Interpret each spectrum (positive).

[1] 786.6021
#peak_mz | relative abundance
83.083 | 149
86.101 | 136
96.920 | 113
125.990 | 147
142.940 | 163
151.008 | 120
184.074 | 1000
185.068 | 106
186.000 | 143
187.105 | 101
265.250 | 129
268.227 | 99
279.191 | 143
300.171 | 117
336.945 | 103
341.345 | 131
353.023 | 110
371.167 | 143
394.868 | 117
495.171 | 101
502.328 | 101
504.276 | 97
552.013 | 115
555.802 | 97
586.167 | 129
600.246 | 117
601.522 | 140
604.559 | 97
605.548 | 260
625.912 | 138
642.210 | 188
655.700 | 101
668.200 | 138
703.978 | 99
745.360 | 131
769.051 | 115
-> PC 36:2, C44H84NO8P, [M+H]+; phosphatidylcholine by its class-specific fragments. RT = 6.3 min.
Assigned peaks: 605.548 = C39H73O4+ (C5H12NO4P lost); 601.522 = C39H69O4+ (C5H16NO4P lost); 502.328 = C26H49NO6P+; 268.227 = C16H30NO2+; 265.250 = C18H33O+

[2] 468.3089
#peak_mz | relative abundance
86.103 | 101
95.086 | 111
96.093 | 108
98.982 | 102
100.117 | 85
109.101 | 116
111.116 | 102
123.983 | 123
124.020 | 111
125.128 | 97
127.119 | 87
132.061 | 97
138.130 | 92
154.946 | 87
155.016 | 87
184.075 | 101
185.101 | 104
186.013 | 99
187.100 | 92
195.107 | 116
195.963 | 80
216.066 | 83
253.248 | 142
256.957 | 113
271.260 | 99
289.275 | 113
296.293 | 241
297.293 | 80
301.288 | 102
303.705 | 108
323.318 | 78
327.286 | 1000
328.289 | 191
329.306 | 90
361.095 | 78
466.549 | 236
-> Ion formula C22H47NO7P+; adduct and structure open. Likely class: Glycerophospholipids. RT = 7.0 min.
Assigned peaks: 329.306 = C20H41O3+ (C2H6NO4P lost); 327.286 = C20H39O3+ (C2H8NO4P lost); 296.293 = C19H38NO+ (C3H9O6P lost); 271.260 = C17H35O2+ (C5H12NO5P lost); 111.116 = C8H15+; 109.101 = C8H13+; 95.086 = C7H11+

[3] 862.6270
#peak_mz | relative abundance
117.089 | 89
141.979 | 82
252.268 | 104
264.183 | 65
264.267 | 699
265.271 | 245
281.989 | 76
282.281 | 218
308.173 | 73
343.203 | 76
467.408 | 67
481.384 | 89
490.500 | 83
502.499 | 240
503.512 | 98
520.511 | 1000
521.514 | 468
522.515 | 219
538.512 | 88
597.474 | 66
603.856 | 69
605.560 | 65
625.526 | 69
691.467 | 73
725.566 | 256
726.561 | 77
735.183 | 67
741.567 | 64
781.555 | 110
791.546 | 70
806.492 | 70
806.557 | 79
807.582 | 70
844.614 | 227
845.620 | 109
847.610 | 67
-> [M+H]+ of C46H87NO13. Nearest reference: Hex2Cer 18:1;O2/16:0; the fit is partial. Double-bond positions are not determined. Belongs to dihexosylceramide. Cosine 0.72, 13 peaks. RT = 10.4 min.
Assigned peaks: 844.614 = C46H86NO12+ (H2O lost); 520.511 = C34H66NO2+; 502.499 = C34H64NO+; 490.500 = C33H64NO+; 264.267 = C18H34N+; 252.268 = C17H34N+

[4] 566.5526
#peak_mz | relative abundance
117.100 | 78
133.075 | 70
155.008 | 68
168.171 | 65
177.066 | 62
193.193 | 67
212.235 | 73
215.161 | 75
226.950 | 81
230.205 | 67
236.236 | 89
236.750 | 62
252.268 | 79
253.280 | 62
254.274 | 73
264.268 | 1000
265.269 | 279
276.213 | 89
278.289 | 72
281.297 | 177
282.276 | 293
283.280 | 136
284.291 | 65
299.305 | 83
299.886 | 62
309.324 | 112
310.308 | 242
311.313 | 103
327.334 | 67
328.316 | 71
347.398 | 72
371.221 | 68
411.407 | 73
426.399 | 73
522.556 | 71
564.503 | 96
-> ceramide; Cer 18:1;O2/18:0; C36H71NO3; [M+H]+. RT = 11.1 min.
Assigned peaks: 522.556 = C35H72NO+ (CO2 lost); 310.308 = C20H40NO+; 282.276 = C18H36NO+; 264.268 = C18H34N+; 252.268 = C17H34N+; 236.236 = C16H30N+; 212.235 = C14H30N+; 193.193 = C14H25+

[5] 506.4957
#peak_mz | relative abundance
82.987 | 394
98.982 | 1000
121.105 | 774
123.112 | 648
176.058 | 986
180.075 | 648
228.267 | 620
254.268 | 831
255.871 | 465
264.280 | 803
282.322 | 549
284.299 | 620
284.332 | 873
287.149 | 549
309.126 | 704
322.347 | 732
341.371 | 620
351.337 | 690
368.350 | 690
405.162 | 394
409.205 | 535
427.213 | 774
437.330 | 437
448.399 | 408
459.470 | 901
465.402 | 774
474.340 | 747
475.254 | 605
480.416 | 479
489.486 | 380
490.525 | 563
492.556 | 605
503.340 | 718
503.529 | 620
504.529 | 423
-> Unknown. RT = 12.0 min

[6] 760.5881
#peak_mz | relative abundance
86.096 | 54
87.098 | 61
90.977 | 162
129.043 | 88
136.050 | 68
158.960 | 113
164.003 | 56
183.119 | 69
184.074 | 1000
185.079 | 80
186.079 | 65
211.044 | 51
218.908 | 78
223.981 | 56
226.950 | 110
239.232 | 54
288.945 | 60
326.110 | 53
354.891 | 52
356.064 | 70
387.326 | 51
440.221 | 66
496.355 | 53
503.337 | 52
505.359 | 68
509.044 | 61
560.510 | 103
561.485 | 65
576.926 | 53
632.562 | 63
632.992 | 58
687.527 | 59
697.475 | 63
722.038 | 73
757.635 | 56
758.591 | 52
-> Level 3: PC 34:1 | C42H82NO8P | [M+H]+. RT = 12.7 min.
Assigned peaks: 687.527 = C39H76O7P+ (C3H7NO lost); 632.562 = C40H74NO4+ (C2H9O4P lost); 561.485 = C36H65O4+ (C6H18NO4P lost); 387.326 = C26H43O2+; 86.096 = C5H12N+

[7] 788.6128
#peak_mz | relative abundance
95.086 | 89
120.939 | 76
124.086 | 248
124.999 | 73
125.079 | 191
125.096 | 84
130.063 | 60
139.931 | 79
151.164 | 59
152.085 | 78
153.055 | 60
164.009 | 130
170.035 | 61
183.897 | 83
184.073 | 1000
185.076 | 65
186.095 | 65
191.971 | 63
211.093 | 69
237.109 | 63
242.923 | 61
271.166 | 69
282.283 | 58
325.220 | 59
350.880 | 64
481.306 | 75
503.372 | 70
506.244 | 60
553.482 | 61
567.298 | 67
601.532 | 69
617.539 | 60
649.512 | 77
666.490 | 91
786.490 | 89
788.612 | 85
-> Lipid: PC 36:1 (C44H86NO8P, [M+H]+). RT = 12.8 min.
Assigned peaks: 788.612 = precursor; 649.512 = C36H74O7P+ (C8H13NO lost); 601.532 = C36H74O4P+ (C8H13NO4 lost); 553.482 = C34H65O5+; 164.009 = C4H7NO4P+; 153.055 = C8H9O3+; 125.096 = C8H13O+; 124.999 = C2H6O4P+; 95.086 = C7H11+

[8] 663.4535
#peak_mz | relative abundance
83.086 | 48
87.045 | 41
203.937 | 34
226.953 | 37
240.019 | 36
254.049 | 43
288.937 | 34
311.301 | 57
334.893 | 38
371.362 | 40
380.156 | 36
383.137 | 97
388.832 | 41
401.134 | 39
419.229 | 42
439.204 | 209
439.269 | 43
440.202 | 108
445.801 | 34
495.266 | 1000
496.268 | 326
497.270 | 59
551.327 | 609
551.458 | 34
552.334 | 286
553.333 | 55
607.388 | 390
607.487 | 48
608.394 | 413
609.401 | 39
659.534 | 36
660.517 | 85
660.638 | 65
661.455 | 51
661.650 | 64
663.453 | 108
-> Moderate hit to Tris(2,4-di-tert-butylphenyl)phosphate, CC(C)(C)c1ccc(OP(=O)(Oc2ccc(C(C)(C)C)cc2C(C)(C)C)Oc2ccc(C(C)(C)C)cc2C(C)(C)C)c(C(C)(C)C)c1; C42H63O4P as [M+H]+. The formula is firmer than the structure. Class: Organic acids and derivatives > Organic phosphoric acids and derivatives. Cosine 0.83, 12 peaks. RT = 12.9 min.
Assigned peaks: 663.453 = precursor; 609.401 = C38H58O4P+ (C4H6 lost); 607.388 = C38H56O4P+ (C4H8 lost); 551.327 = C34H48O4P+ (C8H16 lost); 495.266 = C30H40O4P+ (C12H24 lost); 439.204 = C26H32O4P+; 383.137 = C22H24O4P+

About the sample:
Source given for the study: Homo sapiens
Mass spectrometer: maXis
Study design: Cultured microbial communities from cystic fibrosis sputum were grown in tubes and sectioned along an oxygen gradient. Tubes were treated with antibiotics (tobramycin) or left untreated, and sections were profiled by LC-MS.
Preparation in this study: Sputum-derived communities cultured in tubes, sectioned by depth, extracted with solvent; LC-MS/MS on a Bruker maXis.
Material: sputum culture section
Treatment: tobramycin
Dataset: 3D WinCF Tubes
